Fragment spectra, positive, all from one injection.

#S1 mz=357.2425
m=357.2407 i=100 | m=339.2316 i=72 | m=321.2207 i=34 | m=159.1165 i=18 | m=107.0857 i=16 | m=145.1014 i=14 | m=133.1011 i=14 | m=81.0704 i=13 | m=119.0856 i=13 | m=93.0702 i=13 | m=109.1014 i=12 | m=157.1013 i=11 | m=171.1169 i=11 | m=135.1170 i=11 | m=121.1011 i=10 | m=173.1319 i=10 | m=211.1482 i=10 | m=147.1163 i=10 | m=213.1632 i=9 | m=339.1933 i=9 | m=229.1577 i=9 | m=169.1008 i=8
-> Level 3: related to the [M+H]+ ion of 9-acetyl-17-hydroxy-10,14-dimethyl-20-oxahexacyclo[11.9.0.0<2,10>.0<4,9>.0<14, 19>.0<19,21>]docosane, CC(=O)C12CCCCC1CC1C3CC4OC45CC(O)CCC5(C)C3CCC12C, with -C2H6 (-30.0470 Da). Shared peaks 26, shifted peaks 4. Ion C23H33O3+, neutral C23H32O3. The formula is firmer than the structure. Observed at 4.2 min.
Fragment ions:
m/z 81.0704 C6H9+
m/z 93.0702 C7H9+
m/z 107.0857 C8H11+
m/z 109.1014 C8H13+
m/z 119.0856 C9H11+
m/z 121.1011 C9H13+
m/z 133.1011 C10H13+
m/z 135.1170 C10H15+
m/z 145.1014 C11H13+
m/z 147.1163 C11H15+
m/z 157.1013 C12H13+
m/z 159.1165 C12H15+
m/z 169.1008 C13H13+
m/z 171.1169 C13H15+
m/z 173.1319 C13H17+
m/z 211.1482 C16H19+
m/z 213.1632 C16H21+
m/z 321.2207 C23H29O+ loss of 2 H2O
m/z 339.2316 C23H31O2+ loss of H2O
m/z 357.2407 C23H33O3+ (precursor)

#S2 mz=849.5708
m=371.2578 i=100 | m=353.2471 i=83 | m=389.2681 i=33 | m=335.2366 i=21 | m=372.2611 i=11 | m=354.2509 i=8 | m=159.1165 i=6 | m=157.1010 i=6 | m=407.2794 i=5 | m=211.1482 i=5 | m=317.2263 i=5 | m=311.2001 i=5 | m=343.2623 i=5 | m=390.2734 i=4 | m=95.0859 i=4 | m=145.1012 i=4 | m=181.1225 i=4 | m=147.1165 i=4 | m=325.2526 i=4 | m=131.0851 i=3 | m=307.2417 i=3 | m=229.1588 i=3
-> Ion formula C48H81O12+; adduct and structure open. Likely class: Steroids and steroid derivatives. Confidence 1.00. Observed at 4.3 min.
Fragment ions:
m/z 157.1010 C12H13+
m/z 159.1165 C12H15+
m/z 211.1482 C16H19+
m/z 311.2001 C21H27O2+
m/z 317.2263 C24H29+
m/z 335.2366 C24H31O+
m/z 353.2471 C24H33O2+
m/z 371.2578 C24H35O3+
m/z 389.2681 C24H37O4+
m/z 407.2794 C24H39O5+
Candidates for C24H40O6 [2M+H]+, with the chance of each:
CC(CCC(=O)O)C1CCC2C3C(O)C(O)C4CC(O)CCC4(C)C3CC(O)C12C: 30%
1beta-Hydroxycholic acid, CC(CCC(=O)O)C1CCC2C3C(O)CC4CC(O)CC(O)C4(C)C3CC(O)C12C: 7%
2b-Hydroxycholate, CC(CCC(=O)O)C1CCC2C3C(O)CC4CC(O)C(O)CC4(C)C3CC(O)C12C: 6%
CC(CCC(=O)O)C1CCC2C3C(O)CC4(O)CC(O)CCC4(C)C3CC(O)C12C: 4%
something else: 53%

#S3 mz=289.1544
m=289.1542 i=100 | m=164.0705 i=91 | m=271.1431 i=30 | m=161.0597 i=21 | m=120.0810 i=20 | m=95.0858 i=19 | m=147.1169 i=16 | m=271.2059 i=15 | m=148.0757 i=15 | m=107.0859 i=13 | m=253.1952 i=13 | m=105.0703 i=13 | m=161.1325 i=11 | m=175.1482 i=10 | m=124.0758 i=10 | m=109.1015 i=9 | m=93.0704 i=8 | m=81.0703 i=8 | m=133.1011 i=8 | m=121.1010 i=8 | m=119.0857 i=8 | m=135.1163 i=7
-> Ion formula C16H21N2O3+; adduct and structure open. Confidence 0.97. Observed at 4.3 min.
Fragment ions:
m/z 81.0703 C6H9+
m/z 93.0704 C7H9+
m/z 95.0858 C7H11+
m/z 105.0703 C8H9+
m/z 107.0859 C8H11+
m/z 109.1015 C8H13+
m/z 119.0857 C9H11+
m/z 120.0810 C8H10N+
m/z 121.1010 C9H13+
m/z 124.0758 C7H10NO+
m/z 133.1011 C10H13+
m/z 135.1163 C10H15+
m/z 147.1169 C11H15+
m/z 148.0757 C9H10NO+
m/z 161.0597 C10H9O2+
m/z 161.1325 C12H17+
m/z 164.0705 C9H10NO2+
m/z 175.1482 C13H19+
m/z 289.1542 C16H21N2O3+ (precursor)

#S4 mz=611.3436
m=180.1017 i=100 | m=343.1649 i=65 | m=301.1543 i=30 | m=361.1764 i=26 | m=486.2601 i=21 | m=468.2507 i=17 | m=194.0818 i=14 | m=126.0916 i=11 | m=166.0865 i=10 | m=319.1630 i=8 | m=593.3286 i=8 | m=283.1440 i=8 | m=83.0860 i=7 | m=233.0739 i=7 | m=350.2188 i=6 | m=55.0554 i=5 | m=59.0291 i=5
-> Likely formula C33H46N4O7 ([M+H]+, ion C33H47N4O7+). Likely class: Tetrapyrroles and derivatives. Confidence 0.95. Observed at 4.6 min.
Fragment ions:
m/z 83.0860 C6H11+
m/z 126.0916 C7H12NO+
m/z 166.0865 C9H12NO2+
m/z 180.1017 C10H14NO2+
m/z 194.0818 C10H12NO3+
m/z 283.1440 C17H19N2O2+
m/z 301.1543 C17H21N2O3+
m/z 343.1649 C19H23N2O4+
m/z 350.2188 C16H32NO7+
m/z 361.1764 C19H25N2O5+
m/z 468.2507 C26H34N3O5+
m/z 486.2601 C26H36N3O6+

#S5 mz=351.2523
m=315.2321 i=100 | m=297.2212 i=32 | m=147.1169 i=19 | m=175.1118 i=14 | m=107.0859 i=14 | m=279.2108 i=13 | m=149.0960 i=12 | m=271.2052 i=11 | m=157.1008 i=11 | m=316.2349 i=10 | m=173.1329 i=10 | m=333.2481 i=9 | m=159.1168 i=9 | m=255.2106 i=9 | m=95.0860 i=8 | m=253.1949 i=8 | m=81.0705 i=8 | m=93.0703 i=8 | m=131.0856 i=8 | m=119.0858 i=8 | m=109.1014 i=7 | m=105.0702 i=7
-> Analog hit: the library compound | CC(CCC(=O)O)C1CCC2C3C(O)C(C)C4CC(O)CCC4(C)C3CC(O)C12C | [M+H-H2O]+ | delta -54.0470 | -C4H6. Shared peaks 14, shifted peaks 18. That gives C21H35O4+. The scaffold is a hypothesis. Observed at 4.8 min.
Fragment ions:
m/z 81.0705 C6H9+
m/z 93.0703 C7H9+
m/z 95.0860 C7H11+
m/z 105.0702 C8H9+
m/z 107.0859 C8H11+
m/z 109.1014 C8H13+
m/z 119.0858 C9H11+
m/z 131.0856 C10H11+
m/z 147.1169 C11H15+
m/z 157.1008 C12H13+
m/z 159.1168 C12H15+
m/z 173.1329 C13H17+
m/z 175.1118 C12H15O+
m/z 255.2106 C19H27+ loss of C2H8O4
m/z 279.2108 C21H27+ loss of H8O4
m/z 297.2212 C21H29O+ loss of 3 H2O
m/z 315.2321 C21H31O2+ loss of 2 H2O

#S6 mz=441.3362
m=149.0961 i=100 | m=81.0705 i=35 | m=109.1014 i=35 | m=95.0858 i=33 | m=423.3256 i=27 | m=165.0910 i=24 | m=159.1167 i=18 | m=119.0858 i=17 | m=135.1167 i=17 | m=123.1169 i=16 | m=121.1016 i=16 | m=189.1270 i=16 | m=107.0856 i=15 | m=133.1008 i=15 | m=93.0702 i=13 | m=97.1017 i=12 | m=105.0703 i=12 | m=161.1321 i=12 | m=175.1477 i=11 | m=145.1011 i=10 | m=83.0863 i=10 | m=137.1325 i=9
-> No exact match. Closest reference: Trametenolic acid, CC(C)=CCCC(C(=O)O)C1CCC2(C)C3=C(CCC12C)C1(C)CCC(O)C(C)(C)C1CC3 ([M+H-H2O]+ 439.3571), shifted by +1.9793 (+O -CH2). 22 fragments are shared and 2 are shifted. That gives C29H45O3+. The scaffold is a hypothesis. Observed at 5.6 min.
Fragment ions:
m/z 81.0705 C6H9+
m/z 83.0863 C6H11+
m/z 93.0702 C7H9+
m/z 95.0858 C7H11+
m/z 105.0703 C8H9+
m/z 107.0856 C8H11+
m/z 109.1014 C8H13+
m/z 119.0858 C9H11+
m/z 121.1016 C9H13+
m/z 123.1169 C9H15+
m/z 133.1008 C10H13+
m/z 135.1167 C10H15+
m/z 137.1325 C10H17+
m/z 145.1011 C11H13+
m/z 149.0961 C10H13O+
m/z 159.1167 C12H15+
m/z 161.1321 C12H17+
m/z 175.1477 C13H19+
m/z 189.1270 C13H17O+

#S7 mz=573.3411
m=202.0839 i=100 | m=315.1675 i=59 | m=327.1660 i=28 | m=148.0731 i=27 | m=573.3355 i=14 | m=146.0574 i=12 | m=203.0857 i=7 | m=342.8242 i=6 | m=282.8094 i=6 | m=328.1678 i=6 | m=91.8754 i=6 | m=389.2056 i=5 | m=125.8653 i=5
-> Unassigned. Observed at 5.6 min.

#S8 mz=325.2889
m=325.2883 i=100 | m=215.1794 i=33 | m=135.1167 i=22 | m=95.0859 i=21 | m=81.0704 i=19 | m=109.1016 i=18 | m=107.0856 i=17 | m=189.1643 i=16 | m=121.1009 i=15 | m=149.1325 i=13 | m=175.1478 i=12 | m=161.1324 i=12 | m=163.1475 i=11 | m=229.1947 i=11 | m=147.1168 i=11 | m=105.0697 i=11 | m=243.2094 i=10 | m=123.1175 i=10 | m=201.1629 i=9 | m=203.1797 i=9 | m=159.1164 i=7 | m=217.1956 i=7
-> Ion formula C24H37+; adduct and structure open. Confidence 0.96. Observed at 5.9 min.
Fragment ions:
m/z 81.0704 C6H9+
m/z 95.0859 C7H11+
m/z 105.0697 C8H9+
m/z 107.0856 C8H11+
m/z 109.1016 C8H13+
m/z 121.1009 C9H13+
m/z 123.1175 C9H15+
m/z 135.1167 C10H15+
m/z 147.1168 C11H15+
m/z 149.1325 C11H17+
m/z 159.1164 C12H15+
m/z 161.1324 C12H17+
m/z 163.1475 C12H19+
m/z 175.1478 C13H19+
m/z 189.1643 C14H21+
m/z 203.1797 C15H23+
m/z 215.1794 C16H23+
m/z 217.1956 C16H25+
m/z 229.1947 C17H25+ loss of C7H12
m/z 325.2883 C24H37+ (precursor)
Candidates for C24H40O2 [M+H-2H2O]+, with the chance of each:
CC(CCC=O)C1CCC2C3C(O)CC4CCCCC4(C)C3CCC12C: 5%
5beta-Cholanic acid, CC(CCC(=O)O)C1CCC2C3CCC4CCCCC4(C)C3CCC12C: 4%
CC(CCCO)C1CCC2C3CC=C4CC(O)CCC4(C)C3CCC12C: 3%
something else: 88%

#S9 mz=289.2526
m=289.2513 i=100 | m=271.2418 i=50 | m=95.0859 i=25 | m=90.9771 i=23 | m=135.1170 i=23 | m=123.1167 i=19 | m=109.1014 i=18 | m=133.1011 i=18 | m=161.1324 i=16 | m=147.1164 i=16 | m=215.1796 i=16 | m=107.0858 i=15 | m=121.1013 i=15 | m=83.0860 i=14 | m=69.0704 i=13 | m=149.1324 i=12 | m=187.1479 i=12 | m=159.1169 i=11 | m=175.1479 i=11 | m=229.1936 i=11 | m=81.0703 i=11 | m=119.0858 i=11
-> Ion formula C20H33O+; adduct and structure open. Confidence 1.00. Observed at 6.4 min.
Fragment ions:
m/z 69.0704 C5H9+
m/z 81.0703 C6H9+
m/z 83.0860 C6H11+
m/z 95.0859 C7H11+
m/z 107.0858 C8H11+
m/z 109.1014 C8H13+
m/z 119.0858 C9H11+
m/z 121.1013 C9H13+
m/z 123.1167 C9H15+
m/z 133.1011 C10H13+
m/z 135.1170 C10H15+
m/z 147.1164 C11H15+
m/z 149.1324 C11H17+
m/z 159.1169 C12H15+
m/z 161.1324 C12H17+
m/z 175.1479 C13H19+
m/z 187.1479 C14H19+
m/z 215.1796 C16H23+ loss of C4H10O
m/z 271.2418 C20H31+ loss of H2O
m/z 289.2513 C20H33O+ (precursor)

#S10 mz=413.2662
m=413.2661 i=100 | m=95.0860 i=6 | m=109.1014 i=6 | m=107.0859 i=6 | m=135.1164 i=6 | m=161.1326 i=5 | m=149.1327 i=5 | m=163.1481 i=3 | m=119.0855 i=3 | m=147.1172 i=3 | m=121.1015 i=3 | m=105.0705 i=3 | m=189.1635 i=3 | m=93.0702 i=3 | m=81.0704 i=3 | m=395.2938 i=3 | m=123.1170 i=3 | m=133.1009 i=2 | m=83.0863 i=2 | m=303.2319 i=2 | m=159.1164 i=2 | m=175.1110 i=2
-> Likely formula C24H38O4 ([M+Na]+, ion C24H38NaO4+). Confidence 0.86. Observed at 6.5 min.
Fragment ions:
m/z 81.0704 C6H9+
m/z 83.0863 C6H11+
m/z 93.0702 C7H9+
m/z 95.0860 C7H11+
m/z 105.0705 C8H9+
m/z 107.0859 C8H11+
m/z 109.1014 C8H13+
m/z 119.0855 C9H11+
m/z 121.1015 C9H13+
m/z 123.1170 C9H15+
m/z 133.1009 C10H13+
m/z 135.1164 C10H15+
m/z 147.1172 C11H15+
m/z 149.1327 C11H17+
m/z 159.1164 C12H15+
m/z 161.1326 C12H17+
m/z 163.1481 C12H19+
m/z 175.1110 C12H15O+
m/z 189.1635 C14H21+
m/z 303.2319 C20H31O2+
m/z 413.2661 C24H38NaO4+ (precursor)

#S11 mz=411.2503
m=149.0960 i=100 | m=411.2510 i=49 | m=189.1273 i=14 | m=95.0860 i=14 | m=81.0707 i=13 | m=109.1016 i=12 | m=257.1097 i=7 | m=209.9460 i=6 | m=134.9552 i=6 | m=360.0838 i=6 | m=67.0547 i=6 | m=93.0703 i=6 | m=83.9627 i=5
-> Ion formula C24H36NaO4+; adduct and structure open. Another ion of the same compound would help confirm this. Confidence 0.91. Observed at 6.9 min.
Fragment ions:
m/z 67.0547 C5H7+
m/z 81.0707 C6H9+
m/z 93.0703 C7H9+
m/z 95.0860 C7H11+
m/z 109.1016 C8H13+
m/z 149.0960 C10H13O+
m/z 189.1273 C13H17O+
m/z 411.2510 C24H36NaO4+ (precursor)

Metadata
Organism: Rattus norvegicus
Instrument: Q Exactive
This injection: sleep: ad libitum; treatment: prebiotic diet (GOS and polydextrose); latitude and longitude as deposited: 42.06 N, 87.67 W; extract: methanol-water methanol-water (1:1); method: C18 reverse phase, positive mode, Q Exactive; strain: Sprague Dawley; time: time point 3; material: feces
Study: ONR Primary - Stool and Plasma
Repository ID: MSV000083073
